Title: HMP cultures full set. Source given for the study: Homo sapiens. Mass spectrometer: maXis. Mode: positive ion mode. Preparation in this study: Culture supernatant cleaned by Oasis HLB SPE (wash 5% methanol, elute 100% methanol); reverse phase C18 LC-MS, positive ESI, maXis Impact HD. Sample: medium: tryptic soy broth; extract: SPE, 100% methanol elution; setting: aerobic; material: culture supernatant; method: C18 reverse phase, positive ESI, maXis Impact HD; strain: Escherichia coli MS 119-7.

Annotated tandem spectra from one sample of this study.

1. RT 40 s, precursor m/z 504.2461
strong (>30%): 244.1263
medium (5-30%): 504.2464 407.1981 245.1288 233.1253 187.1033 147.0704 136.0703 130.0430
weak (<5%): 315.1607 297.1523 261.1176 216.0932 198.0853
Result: Ion C24H34N5O7+, likely [M+H]+ of C24H33N5O7; structure open.
Peak assignments: 504.2464: C24H34N5O7+ precursor; 244.1263: C5H18N5O6+; 136.0703: C3H10N3O3+
Candidates for C24H33N5O7 [M+H]+, with the chance of each: NC(=O)CCC(NC(=O)C1CCCN1C(=O)C(Cc1ccc(O)cc1)NC(=O)C1CCCN1)C(=O)O (in silico), p=22%; something else, p=78%

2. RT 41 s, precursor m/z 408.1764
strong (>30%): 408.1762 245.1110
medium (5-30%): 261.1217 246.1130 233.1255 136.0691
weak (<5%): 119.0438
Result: Ion C19H26N3O7+, likely [M+H]+ of C19H25N3O7; structure open.
Peak assignments: 408.1762: C19H26N3O7+ precursor; 261.1217: C14H17N2O3+; 245.1110: C10H17N2O5+
Candidates for C19H25N3O7 [M+H]+, with the chance of each: Tyr-Pro-Glu, NC(Cc1ccc(O)cc1)C(=O)N1CCCC1C(=O)NC(CCC(=O)O)C(=O)O, p=43%; something else, p=57%

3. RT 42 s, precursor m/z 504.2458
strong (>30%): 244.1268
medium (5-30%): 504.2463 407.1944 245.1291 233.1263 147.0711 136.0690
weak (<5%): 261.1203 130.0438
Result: Ion C24H34N5O7+, likely [M+H]+ of C24H33N5O7; structure open.
Peak assignments: 504.2463: C24H34N5O7+ precursor; 244.1268: C10H18N3O4+
Candidates for C24H33N5O7 [M+H]+, with the chance of each: NC(=O)CCC(NC(=O)C1CCCN1C(=O)C(Cc1ccc(O)cc1)NC(=O)C1CCCN1)C(=O)O (in silico), p=23%; something else, p=77%

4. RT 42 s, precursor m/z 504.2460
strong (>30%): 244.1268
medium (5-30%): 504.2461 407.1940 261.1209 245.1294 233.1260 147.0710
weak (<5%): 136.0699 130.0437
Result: Ion C24H34N5O7+, likely [M+H]+ of C24H33N5O7; structure open.
Peak assignments: 504.2461: C24H34N5O7+ precursor; 244.1268: C10H18N3O4+
Candidates for C24H33N5O7 [M+H]+, with the chance of each: NC(=O)CCC(NC(=O)C1CCCN1C(=O)C(Cc1ccc(O)cc1)NC(=O)C1CCCN1)C(=O)O (in silico), p=23%; something else, p=77%

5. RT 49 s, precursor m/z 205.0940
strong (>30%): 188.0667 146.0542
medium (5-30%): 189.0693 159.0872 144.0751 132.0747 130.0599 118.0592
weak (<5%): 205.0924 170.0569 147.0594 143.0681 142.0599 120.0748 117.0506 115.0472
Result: Composition C6H13N4O4+; not identified further. May be an in-source fragment.
Peak assignments: 205.0924: C6H13N4O4+ precursor; 188.0667: C6H10N3O4+ (NH3 lost); 159.0872: C5H11N4O2+ (CH2O2 lost); 144.0751: C5H10N3O2+ (CH3NO2 lost); 130.0599: C4H8N3O2+ (C2H5NO2 lost)

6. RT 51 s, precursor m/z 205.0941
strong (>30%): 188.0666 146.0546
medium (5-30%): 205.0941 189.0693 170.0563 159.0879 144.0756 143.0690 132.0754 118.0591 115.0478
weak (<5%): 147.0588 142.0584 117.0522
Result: Composition C6H13N4O4+; not identified further. May be an in-source fragment.
Peak assignments: 205.0941: C6H13N4O4+ precursor; 188.0666: C6H10N3O4+ (NH3 lost); 170.0563: C6H8N3O3+ (H2O + NH3 lost); 159.0879: C5H11N4O2+ (CH2O2 lost); 146.0546: C4H8N3O3+ (C2H5NO lost); 144.0756: C5H10N3O2+ (CH3NO2 lost); 132.0754: C4H10N3O2+ (C2H3NO2 lost)

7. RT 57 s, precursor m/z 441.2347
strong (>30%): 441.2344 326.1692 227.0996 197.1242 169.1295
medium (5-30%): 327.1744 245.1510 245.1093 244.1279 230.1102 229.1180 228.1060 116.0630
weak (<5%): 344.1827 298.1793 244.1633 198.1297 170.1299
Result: Ion C20H33N4O7+, likely [M+H]+ of C20H32N4O7; structure open.
Peak assignments: 441.2344: C20H33N4O7+ precursor; 326.1692: C15H24N3O5+; 298.1793: C19H24NO2+; 245.1093: C5H17N4O7+; 244.1633: C11H22N3O3+; 244.1279: C10H18N3O4+; 229.1180: C10H17N2O4+; 228.1060: C7H18NO7+; 197.1242: C5H17N4O4+; 116.0630: C9H8+•
Candidates for C20H32N4O7 [M+H]+, with the chance of each: CC(C)C(NC(=O)C1CCCN1)C(=O)NC(CCC(=O)O)C(=O)N1CCCC1C(=O)O (in silico), p=14%; something else, p=86%

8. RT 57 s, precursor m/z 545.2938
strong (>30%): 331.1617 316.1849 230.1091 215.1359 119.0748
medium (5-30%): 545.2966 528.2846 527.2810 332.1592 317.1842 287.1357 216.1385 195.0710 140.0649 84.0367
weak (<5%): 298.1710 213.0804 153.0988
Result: Ion C23H41N6O9+, likely [M+H]+ of C23H40N6O9; structure open.
Peak assignments: 545.2966: C23H41N6O9+ precursor; 527.2810: C23H39N6O8+ (H2O lost); 317.1842: C18H25N2O3+; 316.1849: C14H26N3O5+; 298.1710: C9H24N5O6+; 195.0710: C4H11N4O5+
Candidates for C23H40N6O9 [M+H]+, with the chance of each: CC(C)C(NC(=O)C1CCCN1C(=O)C(NC(=O)C(CCC(N)=O)NC(=O)C(N)C(C)O)C(C)O)C(=O)O (in silico), p=19%; something else, p=81%

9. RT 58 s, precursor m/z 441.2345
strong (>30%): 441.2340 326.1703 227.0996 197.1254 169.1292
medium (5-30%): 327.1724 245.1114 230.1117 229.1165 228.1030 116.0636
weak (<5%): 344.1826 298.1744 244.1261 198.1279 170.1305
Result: Ion C20H33N4O7+, likely [M+H]+ of C20H32N4O7; structure open.
Peak assignments: 441.2340: C20H33N4O7+ precursor; 344.1826: C15H26N3O6+ (C5H7NO lost); 326.1703: C15H24N3O5+; 298.1744: C14H24N3O4+; 245.1114: C10H17N2O5+; 230.1117: C9H16N3O4+; 229.1165: C10H17N2O4+
Candidates for C20H32N4O7 [M+H]+, with the chance of each: CC(C)C(NC(=O)C1CCCN1)C(=O)NC(CCC(=O)O)C(=O)N1CCCC1C(=O)O (in silico), p=14%; something else, p=86%

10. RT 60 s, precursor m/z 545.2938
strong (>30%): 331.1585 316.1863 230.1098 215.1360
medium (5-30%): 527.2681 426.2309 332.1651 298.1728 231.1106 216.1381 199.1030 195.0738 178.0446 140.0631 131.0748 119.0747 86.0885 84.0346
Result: Ion C23H41N6O9+, likely [M+H]+ of C23H40N6O9; structure open.
Peak assignments: 332.1651: C10H26N3O9+; 316.1863: C14H26N3O5+; 199.1030: C4H15N4O5+; 178.0446: C4H8N3O5+
Candidates for C23H40N6O9 [M+H]+, with the chance of each: CC(C)C(NC(=O)C1CCCN1C(=O)C(NC(=O)C(CCC(N)=O)NC(=O)C(N)C(C)O)C(C)O)C(=O)O (in silico), p=19%; something else, p=81%

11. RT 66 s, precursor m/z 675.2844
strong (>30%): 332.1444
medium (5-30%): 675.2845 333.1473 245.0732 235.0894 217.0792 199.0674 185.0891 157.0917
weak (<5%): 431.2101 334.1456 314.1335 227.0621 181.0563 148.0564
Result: Ion C27H43N6O14+, likely [M+H]+ of C27H42N6O14; structure open.
Peak assignments: 675.2845: C27H43N6O14+ precursor; 314.1335: C13H20N3O6+; 245.0732: C4H13N4O8+; 217.0792: C6H11N5O4+•

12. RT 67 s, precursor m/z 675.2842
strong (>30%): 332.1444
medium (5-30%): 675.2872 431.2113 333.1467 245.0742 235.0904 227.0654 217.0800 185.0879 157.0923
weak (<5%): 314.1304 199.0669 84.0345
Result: Ion C27H43N6O14+, likely [M+H]+ of C27H42N6O14; structure open. Likely class: Polypeptides.

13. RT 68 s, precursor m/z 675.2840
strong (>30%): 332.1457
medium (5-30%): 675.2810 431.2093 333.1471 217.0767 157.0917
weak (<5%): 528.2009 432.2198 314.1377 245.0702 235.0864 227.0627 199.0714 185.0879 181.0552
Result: Ion C27H43N6O14+, likely [M+H]+ of C27H42N6O14; structure open. Likely class: Polypeptides.

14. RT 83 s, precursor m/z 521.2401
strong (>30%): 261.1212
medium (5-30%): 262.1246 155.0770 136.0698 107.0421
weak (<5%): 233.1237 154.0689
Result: Composition C28H33N4O6+; not identified further. Likely class: Carboxylic acids and derivatives.
Peak assignments: 261.1212: C14H17N2O3+

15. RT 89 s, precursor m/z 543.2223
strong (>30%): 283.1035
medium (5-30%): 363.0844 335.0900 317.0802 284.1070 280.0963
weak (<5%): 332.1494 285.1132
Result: Composition C28H32N4NaO6+; not identified further.
Peak assignments: 317.0802: C20H13O4+; 280.0963: C17H14NO3+

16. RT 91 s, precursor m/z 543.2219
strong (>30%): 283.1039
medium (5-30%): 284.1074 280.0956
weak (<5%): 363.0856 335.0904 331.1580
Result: Composition C28H32N4NaO6+; not identified further. Likely class: Carboxylic acids and derivatives.

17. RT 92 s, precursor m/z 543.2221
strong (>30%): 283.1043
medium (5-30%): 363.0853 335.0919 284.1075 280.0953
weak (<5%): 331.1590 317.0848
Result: Composition C28H32N4NaO6+; not identified further.

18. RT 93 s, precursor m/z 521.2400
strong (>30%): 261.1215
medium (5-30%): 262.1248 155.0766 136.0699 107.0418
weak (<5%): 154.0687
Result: Composition C28H33N4O6+; not identified further. Likely class: Carboxylic acids and derivatives.
Peak assignments: 261.1215: C14H17N2O3+

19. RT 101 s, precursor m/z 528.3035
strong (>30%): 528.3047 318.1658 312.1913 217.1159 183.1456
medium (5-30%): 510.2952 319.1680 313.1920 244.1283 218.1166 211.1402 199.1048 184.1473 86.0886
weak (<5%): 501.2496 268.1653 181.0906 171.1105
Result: Ion C24H42N5O8+, likely [M+H]+ of C24H41N5O8; structure open.
Peak assignments: 528.3047: C24H42N5O8+ precursor; 318.1658: C13H24N3O6+; 312.1913: C15H26N3O4+; 268.1653: C13H22N3O3+; 244.1283: C10H18N3O4+; 211.1402: C6H19N4O4+; 199.1048: C7H13N5O2+•
Candidates for C24H41N5O8 [M+H]+, with the chance of each: CC(C)CC(NC(=O)C1CCCN1)C(=O)NC(C(=O)N1CCCC1C(=O)NC(C(=O)O)C(C)O)C(C)O (in silico), p=13%; CCC(C)C(NC(=O)C1CCCN1)C(=O)NC(C(=O)N1CCCC1C(=O)NC(C(=O)O)C(C)O)C(C)O (in silico), p=5%; something else, p=82%

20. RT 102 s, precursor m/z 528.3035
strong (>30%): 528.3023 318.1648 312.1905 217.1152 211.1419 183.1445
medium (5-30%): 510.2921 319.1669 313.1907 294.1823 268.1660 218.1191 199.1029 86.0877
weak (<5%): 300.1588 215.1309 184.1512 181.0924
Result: Ion C24H42N5O8+, likely [M+H]+ of C24H41N5O8; structure open.
Peak assignments: 528.3023: C24H42N5O8+ precursor; 510.2921: C24H40N5O7+ (H2O lost); 318.1648: C13H24N3O6+; 312.1905: C15H26N3O4+; 199.1029: C4H15N4O5+; 181.0924: C4H13N4O4+
Candidates for C24H41N5O8 [M+H]+, with the chance of each: CC(C)CC(NC(=O)C1CCCN1)C(=O)NC(C(=O)N1CCCC1C(=O)NC(C(=O)O)C(C)O)C(C)O (in silico), p=13%; CCC(C)C(NC(=O)C1CCCN1)C(=O)NC(C(=O)N1CCCC1C(=O)NC(C(=O)O)C(C)O)C(C)O (in silico), p=5%; something else, p=82%

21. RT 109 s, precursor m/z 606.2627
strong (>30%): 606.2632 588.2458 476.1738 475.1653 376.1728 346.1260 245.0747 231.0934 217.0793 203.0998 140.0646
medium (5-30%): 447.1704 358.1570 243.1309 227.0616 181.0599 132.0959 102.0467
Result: Ion C24H40N5O13+, likely [M+H]+ of C24H39N5O13; structure open.
Peak assignments: 606.2632: C24H40N5O13+ precursor; 588.2458: C24H38N5O12+ (H2O lost); 475.1653: C18H27N4O11+; 447.1704: C17H27N4O10+; 346.1260: C13H20N3O8+; 243.1309: C6H19N4O6+; 231.0934: C4H15N4O7+; 227.0616: C4H11N4O7+; 217.0793: C6H11N5O4+•; 181.0599: C8H9N2O3+; 102.0467: C8H6+•

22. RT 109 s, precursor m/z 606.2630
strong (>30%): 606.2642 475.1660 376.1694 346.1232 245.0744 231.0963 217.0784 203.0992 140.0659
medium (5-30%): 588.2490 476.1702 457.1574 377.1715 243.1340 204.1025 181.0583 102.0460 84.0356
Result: Ion C24H40N5O13+, likely [M+H]+ of C24H39N5O13; structure open.
Peak assignments: 606.2642: C24H40N5O13+ precursor; 588.2490: C24H38N5O12+ (H2O lost); 376.1694: C15H26N3O8+; 346.1232: C13H20N3O8+; 243.1340: C11H19N2O4+; 231.0963: C9H15N2O5+; 102.0460: C8H6+•

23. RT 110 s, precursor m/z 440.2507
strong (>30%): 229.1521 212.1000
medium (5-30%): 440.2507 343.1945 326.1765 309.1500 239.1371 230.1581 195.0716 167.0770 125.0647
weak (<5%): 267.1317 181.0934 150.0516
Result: Ion C20H34N5O6+, likely [M+H]+ of C20H33N5O6; structure open.
Peak assignments: 440.2507: C20H34N5O6+ precursor; 343.1945: C15H27N4O5+ (C5H7NO lost); 195.0716: C4H11N4O5+; 181.0934: C4H13N4O4+
Candidates for C20H33N5O6 [M+H]+, with the chance of each: CC(C)CC(NC(=O)C1CCCN1C(=O)C(CC(N)=O)NC(=O)C1CCCN1)C(=O)O (in silico), p=9%; CCC(C)C(NC(=O)C1CCCN1C(=O)C(CC(N)=O)NC(=O)C1CCCN1)C(=O)O (in silico), p=6%; something else, p=85%

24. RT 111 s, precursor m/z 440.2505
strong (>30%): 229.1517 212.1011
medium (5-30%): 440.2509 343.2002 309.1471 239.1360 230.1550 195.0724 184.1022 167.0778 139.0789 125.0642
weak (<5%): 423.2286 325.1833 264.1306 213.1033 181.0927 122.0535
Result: Ion C20H34N5O6+, likely [M+H]+ of C20H33N5O6; structure open.
Peak assignments: 440.2509: C20H34N5O6+ precursor; 212.1011: C9H14N3O3+; 195.0724: C4H11N4O5+
Candidates for C20H33N5O6 [M+H]+, with the chance of each: CC(C)CC(NC(=O)C1CCCN1C(=O)C(CC(N)=O)NC(=O)C1CCCN1)C(=O)O (in silico), p=9%; CCC(C)C(NC(=O)C1CCCN1C(=O)C(CC(N)=O)NC(=O)C1CCCN1)C(=O)O (in silico), p=6%; something else, p=85%

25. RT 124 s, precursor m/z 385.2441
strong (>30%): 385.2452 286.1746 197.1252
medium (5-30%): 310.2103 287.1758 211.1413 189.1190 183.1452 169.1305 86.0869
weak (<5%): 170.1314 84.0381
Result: Ion C18H33N4O5+, likely [M+H]+ of C18H32N4O5; structure open. Likely class: Polypeptides.
Peak assignments: 385.2452: C18H33N4O5+ precursor; 310.2103: C16H28N3O3+ (C2H5NO2 lost); 286.1746: C13H24N3O4+ (C5H9NO lost); 197.1252: C5H17N4O4+
Candidates for C18H32N4O5 [M+H]+, with the chance of each: CC(C)CC(NC(=O)C1CCCN1C(=O)C(N)C(C)C)C(=O)NCC(=O)O (in silico), p=7%; CCC(C)C(NC(=O)C1CCCN1C(=O)C(N)C(C)C)C(=O)NCC(=O)O (in silico), p=4%; something else, p=89%

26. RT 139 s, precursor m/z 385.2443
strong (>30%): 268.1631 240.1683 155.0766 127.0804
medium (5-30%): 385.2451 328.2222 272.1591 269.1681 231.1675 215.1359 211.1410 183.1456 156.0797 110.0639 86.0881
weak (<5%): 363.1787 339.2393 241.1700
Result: Composition C18H33N4O5+; not identified further.
Peak assignments: 385.2451: C18H33N4O5+ precursor; 328.2222: C16H30N3O4+ (C2H3NO lost); 272.1591: C12H22N3O4+; 268.1631: C13H22N3O3+; 240.1683: C12H22N3O2+; 211.1410: C6H19N4O4+
Candidates for C18H32N4O5 [M+H]+, with the chance of each: CCC(C)C(NC(=O)CNC(=O)C1CCCN1)C(=O)NC(C(=O)O)C(C)C (in silico), p=3%; CC(C)CC(NC(=O)C1CCCN1C(=O)CN)C(=O)NC(C(=O)O)C(C)C (in silico), p=3%; CCC(C)C(NC(=O)C1CCCN1C(=O)CN)C(=O)NC(C(=O)O)C(C)C (in silico), p=3%; CC(C)CC(NC(=O)CNC(=O)C1CCCN1)C(=O)NC(C(=O)O)C(C)C (in silico), p=3%; something else, p=88%

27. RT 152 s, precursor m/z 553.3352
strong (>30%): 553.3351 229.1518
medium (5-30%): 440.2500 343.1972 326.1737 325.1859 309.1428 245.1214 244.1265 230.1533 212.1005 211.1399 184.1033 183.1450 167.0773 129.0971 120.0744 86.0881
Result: Ion C26H45N6O7+, likely [M+H]+ of C26H44N6O7; structure open.
Peak assignments: 553.3351: C26H45N6O7+ precursor; 343.1972: C15H27N4O5+; 326.1737: C17H26O6+•; 325.1859: C15H25N4O4+; 309.1428: C15H21N2O5+; 211.1399: C6H19N4O4+

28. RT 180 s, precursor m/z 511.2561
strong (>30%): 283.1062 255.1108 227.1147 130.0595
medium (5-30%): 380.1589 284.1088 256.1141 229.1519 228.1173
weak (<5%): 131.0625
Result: Ion C27H35N4O6+, likely [M+H]+ of C27H34N4O6; structure open.
Peak assignments: 380.1589: C21H22N3O4+; 283.1062: C16H15N2O3+; 255.1108: C15H15N2O2+; 130.0595: C4H8N3O2+

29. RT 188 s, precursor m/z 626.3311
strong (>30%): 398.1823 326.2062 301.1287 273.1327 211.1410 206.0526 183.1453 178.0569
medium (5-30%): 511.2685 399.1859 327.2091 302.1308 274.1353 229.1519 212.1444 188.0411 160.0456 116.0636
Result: Ion C31H44N7O7+, likely [M+H]+ of C31H43N7O7; structure open.
Peak assignments: 398.1823: C20H24N5O4+; 211.1410: C6H19N4O4+

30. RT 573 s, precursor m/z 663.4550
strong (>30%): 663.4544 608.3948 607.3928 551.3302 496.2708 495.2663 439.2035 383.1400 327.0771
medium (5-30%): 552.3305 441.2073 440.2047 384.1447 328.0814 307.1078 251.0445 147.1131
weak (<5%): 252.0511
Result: Level 2: Tris(2,4-di-tert-butylphenyl)phosphate | C42H63O4P | [M+H]+ | CC(C)(C)c1cc(C(C)(C)C)ccc1OP(=O)(Oc1ccc(C(C)(C)C)cc1C(C)(C)C)Oc1ccc(C(C)(C)C)cc1C(C)(C)C.
Peak assignments: 663.4544: C42H64O4P+ precursor; 607.3928: C38H56O4P+ (C4H8 lost); 552.3305: C34H49O4P+•; 551.3302: C34H48O4P+; 495.2663: C30H40O4P+; 439.2035: C26H32O4P+; 383.1400: C22H24O4P+

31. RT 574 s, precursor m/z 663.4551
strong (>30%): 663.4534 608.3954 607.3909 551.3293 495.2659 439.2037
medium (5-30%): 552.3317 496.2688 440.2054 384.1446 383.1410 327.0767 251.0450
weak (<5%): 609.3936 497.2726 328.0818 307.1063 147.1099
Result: Level 2: Tris(2,4-di-tert-butylphenyl)phosphate | C42H63O4P | [M+H]+ | CC(C)(C)c1ccc(OP(=O)(Oc2ccc(C(C)(C)C)cc2C(C)(C)C)Oc2ccc(C(C)(C)C)cc2C(C)(C)C)c(C(C)(C)C)c1.
Peak assignments: 663.4534: C42H64O4P+ precursor; 607.3909: C38H56O4P+ (C4H8 lost); 551.3293: C34H48O4P+; 495.2659: C30H40O4P+; 439.2037: C26H32O4P+; 383.1410: C22H24O4P+; 327.0767: C18H16O4P+
